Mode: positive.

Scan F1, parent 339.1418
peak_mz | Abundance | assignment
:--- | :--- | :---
58.987 | 2.2 | 
71.049 | 2.2 | C4H7O+
71.901 | 2.5 | 
81.070 | 2.8 | C6H9+
159.064 | 2.6 | 
181.084 | 32.0 | C8H14NaO3+
209.077 | 3.0 | 
264.963 | 2.8 | 
278.793 | 3.0 | 
321.133 | 4.5 | C15H22NaO6+ loss of H2O
339.142 | 100.0 | precursor
Annotation?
Composition C15H24NaO7+; not identified further. Another ion of the same compound would help confirm this. Observed at 1.3 min.

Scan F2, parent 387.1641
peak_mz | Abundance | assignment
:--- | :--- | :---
78.030 | 1.0 | 
80.955 | 1.0 | 
94.064 | 1.1 | 
118.086 | 1.3 | 
127.039 | 1.3 | C6H7O3+
139.039 | 1.2 | C7H7O3+
140.069 | 1.1 | 
194.237 | 1.1 | 
203.053 | 13.6 | C6H12NaO6+
207.100 | 11.1 | C10H16NaO3+
369.154 | 1.5 | 
387.163 | 100.0 | precursor
Identity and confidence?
C16H28NaO9+; most likely C16H28O9 as [M+Na]+. No structure assigned. Observed at 1.5 min.

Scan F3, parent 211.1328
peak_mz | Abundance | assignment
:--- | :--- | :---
71.050 | 12.2 | C4H7O+
93.070 | 10.0 | C7H9+
95.049 | 27.1 | C6H7O+
95.086 | 5.9 | C7H11+
99.044 | 100.0 | C5H7O2+
107.086 | 4.7 | C8H11+
109.065 | 24.3 | C7H9O+
123.080 | 4.3 | 
133.101 | 11.2 | 
135.081 | 32.8 | C9H11O+ loss of C3H8O2
151.112 | 11.3 | C10H15O+ loss of C2H4O2
153.091 | 9.6 | C9H13O2+ loss of C3H6O
169.122 | 25.4 | C10H17O2+ loss of C2H2O
175.112 | 5.7 | 
211.131 | 4.7 | precursor
Identity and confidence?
Level 3: related to the [M+H-H2O]+ ion of 4-[(1S,2R,4S)-1,2,4-trihydroxy-2,6,6-trimethylcyclohexyl]but-3-en-2-one, CC(=O)C=CC1(O)C(C)(C)CC(O)CC1(C)O, with -CH2 (-14.0157 Da). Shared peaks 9, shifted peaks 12. Ion formula C12H19O3+. The scaffold is a hypothesis. Observed at 1.8 min.

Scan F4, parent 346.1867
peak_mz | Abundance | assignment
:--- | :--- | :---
85.029 | 30.0 | C4H5O2+
89.060 | 4.8 | 
97.029 | 7.7 | C5H5O2+
107.049 | 100.0 | C7H7O+
125.060 | 4.9 | 
127.039 | 10.0 | C6H7O3+
145.050 | 13.2 | C6H9O4+
149.096 | 47.9 | C10H13O+
153.055 | 37.6 | 
154.063 | 6.0 | 
170.057 | 7.0 | 
180.087 | 4.0 | 
185.081 | 91.9 | 
195.029 | 5.5 | 
211.076 | 14.4 | 
215.107 | 4.6 | C14H15O2+
What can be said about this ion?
[M+NH4]+ of C16H24O7. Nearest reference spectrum 2-[4-(3-hydroxybutyl)phenoxy]-6-(hydroxymethyl)oxane-3,4,5-triol, CC(O)CCc1ccc(OC2OC(CO)C(O)C(O)C2O)cc1; the fit is partial, so an isomer is as likely. Observed at 1.9 min.

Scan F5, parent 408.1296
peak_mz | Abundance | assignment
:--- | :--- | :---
69.034 | 9.6 | 
81.034 | 14.6 | C5H5O+
85.029 | 9.3 | C4H5O2+
97.029 | 6.5 | C5H5O2+
99.044 | 5.2 | 
106.029 | 73.0 | C6H4NO+
109.029 | 22.5 | C6H5O2+
124.040 | 100.0 | C6H6NO2+
127.039 | 12.0 | C6H7O3+
250.071 | 34.3 | C12H12NO5+
268.082 | 26.1 | C12H14NO6+
408.129 | 8.1 | precursor
What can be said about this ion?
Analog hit: Poliothrysoside | O=C(OCC1OC(Oc2ccc(O)cc2CO)C(O)C(O)C1O)c1ccccc1 | [M+H]+ | delta +0.9952 | +N -CH. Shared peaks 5, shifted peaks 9. Formula C19H21NO9, [M+H]+. The link is tentative. Observed at 2.0 min.

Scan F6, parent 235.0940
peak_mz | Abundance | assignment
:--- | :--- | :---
59.050 | 91.2 | C3H7O+
81.070 | 41.4 | C6H9+
93.070 | 37.7 | C7H9+
95.049 | 61.8 | C6H7O+
99.044 | 64.9 | C5H7O2+
109.065 | 100.0 | C7H9O+
121.065 | 56.1 | C8H9O+
123.080 | 35.8 | 
131.086 | 42.8 | C10H11+
135.081 | 35.1 | C9H11O+
149.096 | 45.2 | C10H13O+ loss of CH3NaO3
159.080 | 39.1 | C11H11O+ loss of H5NaO3
173.097 | 32.3 | 
177.055 | 33.3 | 
177.091 | 67.2 | C11H13O2+ loss of H3NaO2
182.009 | 43.0 | 
191.106 | 48.2 | 
219.102 | 68.8 | 
What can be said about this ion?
Composition C11H16NaO4+; not identified further. Another ion of the same compound would help confirm this. Observed at 2.1 min.

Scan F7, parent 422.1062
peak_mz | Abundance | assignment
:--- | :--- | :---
69.034 | 8.8 | C4H5O+
81.034 | 15.0 | C5H5O+
85.029 | 9.6 | C4H5O2+
97.028 | 5.7 | C5H5O2+
99.044 | 4.9 | C5H7O2+
106.029 | 65.7 | C6H4NO+
109.029 | 18.3 | C6H5O2+
124.039 | 100.0 | C6H6NO2+
127.039 | 9.8 | C6H7O3+
137.024 | 28.0 | C7H5O3+
137.060 | 32.5 | C8H9O2+
250.071 | 39.5 | C12H12NO5+
268.082 | 65.0 | C12H14NO6+
404.098 | 16.5 | C19H18NO9+ loss of H2O
422.108 | 12.1 | precursor
Which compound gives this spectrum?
C19H20NO10+; most likely C19H19NO10 as [M+H]+. No structure assigned. Observed at 2.1 min.

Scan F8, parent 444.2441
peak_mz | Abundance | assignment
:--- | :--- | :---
55.055 | 9.2 | C4H7+
57.034 | 5.7 | C3H5O+
69.034 | 10.3 | C4H5O+
73.029 | 15.5 | C3H5O2+
85.029 | 100.0 | C4H5O2+
91.039 | 6.5 | C3H7O3+
97.029 | 34.9 | C5H5O2+
97.101 | 51.0 | C7H13+
99.044 | 5.3 | C5H7O2+
109.029 | 7.5 | C6H5O2+
115.039 | 16.6 | C5H7O3+
115.112 | 25.0 | C7H15O+
127.039 | 44.2 | C6H7O3+
133.050 | 18.6 | C5H9O4+
145.050 | 68.7 | C6H9O4+
163.060 | 13.6 | C6H11O5+
211.133 | 6.7 | C12H19O3+
295.175 | 7.7 | C13H27O7+
Annotation?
C18H38NO11+; most likely C18H34O11 as [M+NH4]+. No structure assigned. Observed at 2.3 min.

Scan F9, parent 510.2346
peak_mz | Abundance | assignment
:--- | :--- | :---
71.050 | 15.1 | C4H7O+
85.029 | 29.2 | C4H5O2+
129.055 | 18.1 | C6H9O3+
137.060 | 34.5 | C8H9O2+
151.076 | 30.9 | C9H11O2+
163.076 | 14.8 | C10H11O2+
175.076 | 18.8 | C11H11O2+
211.076 | 21.1 | C14H11O2+
237.091 | 32.4 | C16H13O2+
249.091 | 15.7 | C17H13O2+
253.087 | 18.0 | C16H13O3+
253.122 | 14.6 | C17H17O2+
259.112 | 20.4 | C19H15O+
277.122 | 100.0 | C19H17O2+
295.133 | 49.6 | 
299.128 | 22.4 | C18H19O4+
313.143 | 56.3 | C19H21O4+
317.139 | 57.4 | C18H21O5+
What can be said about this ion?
C25H36NO10+; most likely C25H32O10 as [M+NH4]+. No structure assigned. Observed at 2.3 min.

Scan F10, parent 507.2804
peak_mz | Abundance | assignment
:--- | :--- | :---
81.070 | 4.4 | C6H9+
85.029 | 10.0 | C4H5O2+
95.086 | 9.2 | C7H11+
97.029 | 5.7 | C5H5O2+
99.081 | 11.9 | C6H11O+
107.086 | 10.4 | C8H11+
111.081 | 4.5 | C7H11O+
121.101 | 21.8 | 
127.039 | 5.4 | C6H7O3+
135.117 | 4.0 | C10H15+
145.050 | 5.5 | C6H9O4+
177.164 | 100.0 | C13H21+
178.168 | 5.2 | 
195.175 | 17.9 | C13H23O+
213.185 | 32.3 | C13H25O2+
265.105 | 5.7 | 
Best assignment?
Composition C24H43O11+; not identified further. Observed at 2.4 min.

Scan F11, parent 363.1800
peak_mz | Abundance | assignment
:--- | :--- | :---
99.044 | 5.9 | C5H7O2+
109.065 | 6.2 | C7H9O+
121.065 | 5.4 | C8H9O+
123.080 | 5.7 | 
125.096 | 4.9 | 
131.049 | 7.8 | C9H7O+
133.065 | 22.0 | C9H9O+
135.080 | 7.4 | C9H11O+
137.060 | 100.0 | C8H9O2+
151.076 | 9.3 | C9H11O2+
163.076 | 43.3 | C10H11O2+
165.091 | 4.1 | C10H13O2+
167.070 | 8.5 | C9H11O3+
203.107 | 5.2 | C13H15O2+
291.195 | 4.4 | C18H27O3+ loss of C2O3
295.131 | 4.4 | 
363.179 | 39.6 | precursor
Identity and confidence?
Composition C20H27O6+; not identified further. Observed at 2.6 min.

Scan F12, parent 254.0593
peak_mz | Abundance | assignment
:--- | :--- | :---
68.050 | 5.2 | C4H6N+
92.050 | 17.0 | C6H6N+
93.057 | 15.8 | C6H7N+•
99.055 | 17.7 | C4H7N2O+
108.044 | 43.5 | C6H6NO+
109.065 | 4.6 | C7H9O+
110.060 | 4.2 | C6H8NO+
147.079 | 15.9 | C8H9N3+•
156.011 | 100.0 | C6H6NO2S+ loss of C4H6N2O
160.087 | 14.3 | C9H10N3+ loss of CH2O3S
188.082 | 16.1 | C10H10N3O+ loss of H2O2S
254.059 | 53.2 | precursor
What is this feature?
C10H12N3O3S+; most likely C10H11N3O3S as [M+H]+. No structure assigned. Class: Benzene and substituted derivatives. Observed at 2.6 min.

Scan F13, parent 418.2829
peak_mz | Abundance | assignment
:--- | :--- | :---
95.086 | 13.1 | C7H11+
99.044 | 9.5 | C5H7O2+
109.101 | 40.0 | C8H13+
119.086 | 23.3 | C9H11+
121.101 | 8.3 | 
133.101 | 10.4 | 
135.117 | 56.6 | C10H15+
167.070 | 42.0 | C9H11O3+
173.060 | 14.6 | C11H9O2+
175.148 | 31.4 | C13H19+
181.050 | 11.5 | C9H9O4+
193.159 | 47.5 | C13H21O+
205.086 | 19.5 | C12H13O3+
211.169 | 100.0 | C13H23O2+
217.086 | 18.6 | C13H13O3+
315.086 | 32.1 | 
330.110 | 63.5 | 
383.149 | 8.9 | 
Best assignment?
C21H40NO7+; most likely C21H36O7 as [M+NH4]+. No structure assigned. Observed at 2.7 min.

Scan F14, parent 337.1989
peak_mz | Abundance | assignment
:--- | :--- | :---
81.070 | 2.6 | C6H9+
93.070 | 2.8 | C7H9+
95.049 | 10.8 | C6H7O+
99.044 | 3.7 | C5H7O2+
107.086 | 3.4 | C8H11+
109.065 | 3.8 | C7H9O+
121.101 | 2.5 | 
123.081 | 3.0 | 
125.059 | 2.3 | C7H9O2+
125.096 | 3.7 | 
133.102 | 2.4 | 
135.081 | 3.3 | C9H11O+
153.091 | 4.5 | C9H13O2+
165.091 | 2.5 | C10H13O2+
252.129 | 2.8 | 
301.180 | 3.9 | 
319.190 | 3.9 | 
337.198 | 100.0 | precursor
Best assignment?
Composition C17H30NaO5+; not identified further. Another ion of the same compound would help confirm this. Observed at 2.9 min.

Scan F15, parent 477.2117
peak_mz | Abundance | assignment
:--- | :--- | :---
81.070 | 5.2 | C6H9+
85.029 | 16.4 | C4H5O2+
99.081 | 22.9 | C6H11O+
197.060 | 6.9 | C13H9O2+
199.076 | 10.0 | C13H11O2+
211.076 | 20.0 | C14H11O2+
213.091 | 9.2 | C14H13O2+
223.076 | 32.1 | C15H11O2+
225.091 | 7.8 | C15H13O2+
237.091 | 39.2 | C16H13O2+
238.097 | 5.4 | 
250.099 | 4.1 | 
251.107 | 18.3 | C17H15O2+
261.127 | 17.3 | C19H17O+
279.138 | 100.0 | C19H19O2+
280.141 | 6.1 | 
297.148 | 91.3 | C19H21O3+
298.152 | 6.2 | 
What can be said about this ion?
C25H33O9+; most likely C25H32O9 as [M+H]+. No structure assigned. Observed at 2.9 min.

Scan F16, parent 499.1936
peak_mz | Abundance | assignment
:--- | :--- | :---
81.034 | 1.2 | C5H5O+
125.060 | 1.7 | C7H9O2+
151.039 | 24.9 | C8H7O3+
152.042 | 12.0 | 
153.044 | 1.2 | 
169.050 | 2.6 | C8H9O4+
170.053 | 1.8 | 
181.050 | 3.2 | C9H9O4+
185.081 | 3.7 | C9H13O4+
186.084 | 1.4 | 
296.084 | 1.6 | 
499.194 | 100.0 | precursor
Best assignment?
C25H32NaO9+; most likely C25H32O9 as [M+Na]+. No structure assigned. Another ion of the same compound would help confirm this. Observed at 2.9 min.

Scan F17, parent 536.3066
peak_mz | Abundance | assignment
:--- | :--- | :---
85.029 | 50.7 | C4H5O2+
95.086 | 14.4 | C7H11+
97.029 | 10.1 | C5H5O2+
99.044 | 8.3 | C5H7O2+
99.080 | 7.2 | C6H11O+
103.039 | 73.2 | C4H7O3+
107.086 | 12.0 | C8H11+
109.029 | 9.6 | C6H5O2+
121.101 | 25.8 | 
127.039 | 81.1 | C6H7O3+
135.117 | 9.1 | C10H15+
145.050 | 50.7 | C6H9O4+
163.060 | 58.4 | C6H11O5+
177.164 | 100.0 | C13H21+
187.060 | 6.7 | C8H11O5+
195.174 | 14.1 | C13H23O+
213.185 | 12.6 | C13H25O2+
307.101 | 15.4 | 
Identity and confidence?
C25H46NO11+; most likely C25H42O11 as [M+NH4]+. No structure assigned. Observed at 3.0 min.

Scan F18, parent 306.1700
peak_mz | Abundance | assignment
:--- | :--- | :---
81.070 | 9.9 | C6H9+
95.086 | 8.6 | C7H11+
99.044 | 10.1 | C5H7O2+
109.065 | 11.6 | C7H9O+
136.112 | 15.5 | C9H14N+
137.060 | 10.2 | C8H9O2+
138.128 | 40.0 | C9H16N+
154.026 | 10.0 | 
169.050 | 43.9 | C8H9O4+
181.049 | 10.2 | C9H9O4+
186.055 | 61.2 | 
205.073 | 12.2 | C11H11NO3+•
206.082 | 9.5 | C11H12NO3+
218.082 | 73.5 | C12H12NO3+ loss of C5H12O
242.118 | 14.2 | C15H16NO2+ loss of C2H8O2
261.064 | 14.7 | 
274.144 | 100.0 | C16H20NO3+ loss of CH4O
288.195 | 20.3 | 
Which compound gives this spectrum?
Composition C17H24NO4+; not identified further. Observed at 3.1 min.

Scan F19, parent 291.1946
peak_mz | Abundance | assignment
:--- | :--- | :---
71.049 | 16.1 | C4H7O+
99.044 | 66.2 | C5H7O2+
105.070 | 18.6 | C8H9+
107.086 | 17.7 | C8H11+
109.065 | 23.3 | C7H9O+
109.101 | 29.5 | C8H13+
119.086 | 27.9 | C9H11+
133.101 | 33.1 | 
135.080 | 47.5 | C9H11O+
137.096 | 42.9 | C9H13O+
145.101 | 33.1 | C11H13+
147.117 | 100.0 | C11H15+
163.112 | 20.1 | C11H15O+
173.133 | 18.5 | C13H17+
215.143 | 31.5 | C15H19O+ loss of C3H8O2
255.175 | 17.3 | C18H23O+ loss of 2 H2O
273.185 | 44.2 | C18H25O2+ loss of H2O
291.195 | 25.1 | precursor
Best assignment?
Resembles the [M+H]+ spectrum of androstanedione (CC12CCC3C(CCC4CC(=O)CCC43C)C1CCC2=O, m/z 289.2162); the precursor differs by +O -CH2. 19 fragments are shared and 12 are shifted. Ion C18H27O3+, neutral C18H26O3. The scaffold is a hypothesis. Observed at 3.2 min.

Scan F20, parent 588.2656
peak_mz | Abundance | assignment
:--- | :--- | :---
99.044 | 7.7 | C5H7O2+
109.101 | 6.6 | C8H13+
137.096 | 38.0 | C9H13O+
143.086 | 5.2 | C11H11+
147.080 | 7.3 | C10H11O+
153.055 | 9.5 | C8H9O3+
161.096 | 78.2 | C11H13O+
163.112 | 6.1 | C11H15O+
165.091 | 100.0 | C10H13O2+
179.107 | 5.7 | C11H15O2+
185.081 | 33.3 | C9H13O4+
189.091 | 25.7 | C12H13O2+
207.102 | 71.6 | C12H15O3+
225.112 | 14.0 | C12H17O4+
275.091 | 5.4 | C15H15O5+
369.155 | 4.9 | C18H25O8+
387.166 | 4.1 | C18H27O9+
447.345 | 4.2 | 
Annotation?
C27H42NO13+; most likely C27H38O13 as [M+NH4]+. No structure assigned. Observed at 3.3 min.

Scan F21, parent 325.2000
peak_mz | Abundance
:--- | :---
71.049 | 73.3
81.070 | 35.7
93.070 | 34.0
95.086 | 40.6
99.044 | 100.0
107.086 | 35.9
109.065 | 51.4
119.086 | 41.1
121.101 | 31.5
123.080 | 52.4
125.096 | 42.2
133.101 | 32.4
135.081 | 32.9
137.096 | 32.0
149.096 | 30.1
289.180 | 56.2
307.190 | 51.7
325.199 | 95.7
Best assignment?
Unknown. Observed at 3.3 min.

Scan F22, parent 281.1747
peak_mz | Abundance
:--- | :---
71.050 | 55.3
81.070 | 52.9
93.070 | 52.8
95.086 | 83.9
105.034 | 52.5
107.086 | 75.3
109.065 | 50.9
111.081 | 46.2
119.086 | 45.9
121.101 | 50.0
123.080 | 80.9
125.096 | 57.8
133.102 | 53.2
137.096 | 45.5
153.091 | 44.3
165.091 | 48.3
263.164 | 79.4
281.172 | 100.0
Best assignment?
No confident match or formula. Observed at 3.6 min.

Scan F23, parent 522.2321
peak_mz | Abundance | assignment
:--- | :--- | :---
107.049 | 9.1 | C7H7O+
133.065 | 13.1 | C9H9O+
147.081 | 4.0 | C10H11O+
153.055 | 5.2 | C8H9O3+
177.055 | 10.0 | C10H9O3+
178.062 | 4.8 | 
185.096 | 4.5 | C13H13O+
191.070 | 4.1 | C11H11O3+
325.143 | 100.0 | C20H21O4+
326.147 | 8.6 | 
Annotation?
C26H36NO10+; most likely C26H32O10 as [M+NH4]+. No structure assigned. Observed at 3.7 min.
Possible structures for C26H32O10 [M+NH4]+ (probability): 0.15 Myricatomentoside I, COc1c2ccc(c1OC1OC(CO)C(O)C(O)C1O)CCCCC(=O)CCc1ccc(O)c(c1)O2; 0.06 COc1cc2ccc1Oc1cc(ccc1O)CCC(OC1OC(CO)C(O)C(O)C1O)CC(=O)CC2; 0.79 none of these

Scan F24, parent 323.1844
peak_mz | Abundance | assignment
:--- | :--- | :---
81.070 | 27.3 | C6H9+
89.060 | 28.6 | 
93.070 | 19.4 | C7H9+
95.086 | 32.2 | C7H11+
99.044 | 31.1 | C5H7O2+
107.086 | 20.4 | C8H11+
109.065 | 21.5 | C7H9O+
123.080 | 29.0 | 
125.096 | 19.8 | 
135.081 | 22.1 | C9H11O+
137.132 | 23.9 | C10H17+
151.097 | 19.5 | C6H15O4+
155.143 | 24.3 | C10H19O+
175.112 | 19.2 | C12H15O+
259.170 | 23.0 | C17H23O2+ loss of CH2O2 + H2O
287.164 | 22.1 | C18H23O3+ loss of 2 H2O
305.174 | 37.4 | C18H25O4+ loss of H2O
323.184 | 100.0 | precursor
Which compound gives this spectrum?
Composition C18H27O5+; not identified further. Observed at 3.7 min.

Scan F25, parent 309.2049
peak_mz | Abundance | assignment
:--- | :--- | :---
93.070 | 26.5 | C7H9+
95.086 | 23.8 | C7H11+
99.044 | 49.2 | C5H7O2+
99.080 | 29.6 | C6H11O+
107.086 | 27.6 | C8H11+
109.065 | 25.6 | C7H9O+
109.101 | 34.6 | C8H13+
121.101 | 26.6 | 
123.081 | 37.6 | 
125.096 | 29.4 | 
127.112 | 38.5 | 
149.096 | 25.5 | C10H13O+
163.112 | 24.4 | C11H15O+
205.123 | 34.0 | C13H17O2+
223.133 | 22.3 | C13H19O3+ loss of C5H10O
273.185 | 39.9 | 
291.195 | 73.1 | C18H27O3+ loss of H2O
309.204 | 100.0 | precursor
What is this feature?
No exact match. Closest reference: FA 18:3;O2 ([M+H-H2O]+ 293.2111), shifted by +15.9949 (+O). (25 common, 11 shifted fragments) That gives C18H29O4+. The scaffold is a hypothesis. Observed at 3.8 min.

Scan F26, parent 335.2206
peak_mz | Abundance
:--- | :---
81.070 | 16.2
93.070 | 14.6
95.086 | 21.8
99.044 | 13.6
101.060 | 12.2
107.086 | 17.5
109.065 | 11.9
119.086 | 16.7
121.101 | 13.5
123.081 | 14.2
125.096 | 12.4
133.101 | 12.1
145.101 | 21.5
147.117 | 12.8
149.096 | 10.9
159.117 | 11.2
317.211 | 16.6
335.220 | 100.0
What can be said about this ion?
Not annotated. Observed at 3.8 min.

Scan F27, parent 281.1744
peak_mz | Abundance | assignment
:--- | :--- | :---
81.070 | 65.2 | C6H9+
93.070 | 74.6 | C7H9+
95.086 | 100.0 | C7H11+
99.044 | 54.1 | C5H7O2+
99.081 | 56.7 | C6H11O+
107.086 | 73.5 | C8H11+
109.065 | 69.0 | C7H9O+
109.101 | 57.7 | C8H13+
111.081 | 54.3 | C7H11O+
119.086 | 58.9 | C9H11+
121.101 | 51.5 | 
123.080 | 64.2 | 
125.096 | 50.3 | 
135.081 | 53.3 | C9H11O+
245.153 | 76.6 | 
247.133 | 90.5 | 
263.164 | 94.4 | 
281.172 | 87.8 | precursor
Best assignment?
Composition C14H26NaO4+; not identified further. Observed at 3.9 min.
Possible structures for C14H26O4 [M+Na]+ (probability): 0.16 Tetradecanedioic acid, O=C(O)CCCCCCCCCCCCC(=O)O; 0.84 none of these

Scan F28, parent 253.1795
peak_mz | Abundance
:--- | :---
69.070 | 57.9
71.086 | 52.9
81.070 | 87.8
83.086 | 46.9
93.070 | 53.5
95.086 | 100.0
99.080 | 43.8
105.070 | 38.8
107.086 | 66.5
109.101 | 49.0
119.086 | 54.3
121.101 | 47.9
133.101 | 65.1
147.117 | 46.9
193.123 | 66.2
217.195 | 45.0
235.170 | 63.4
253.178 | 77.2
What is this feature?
Unassigned. Observed at 4.0 min.

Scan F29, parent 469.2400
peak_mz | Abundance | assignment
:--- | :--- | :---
81.070 | 9.4 | C6H9+
83.086 | 8.0 | C6H11+
93.070 | 10.9 | C7H9+
95.086 | 8.9 | C7H11+
97.101 | 16.6 | C7H13+
99.044 | 11.1 | C5H7O2+
107.085 | 12.2 | C8H11+
123.080 | 9.8 | 
125.096 | 25.9 | 
133.065 | 9.1 | C9H9O+
133.101 | 11.8 | 
161.096 | 8.4 | C11H13O+
189.112 | 14.6 | C9H17O4+
211.094 | 13.3 | C9H16NaO4+
225.111 | 14.1 | C10H18NaO4+
227.128 | 11.2 | C12H19O4+
281.135 | 9.2 | C13H22NaO5+
469.240 | 100.0 | precursor
Annotation?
C22H38NaO9+; most likely C22H38O9 as [M+Na]+. No structure assigned. Observed at 4.2 min.

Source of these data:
Organism: Homo sapiens
MS platform: Q Exactive
Preparation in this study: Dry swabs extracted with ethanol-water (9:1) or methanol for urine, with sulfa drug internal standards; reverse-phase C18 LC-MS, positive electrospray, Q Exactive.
Material: nasal cavity
Extract: ethanol-water (9:1)
Clinical group: healthy
Method: C18 positive ESI, Q Exactive
Study: Amerindians UrbanizationGradient
Keywords: feces, urine, skin, urban
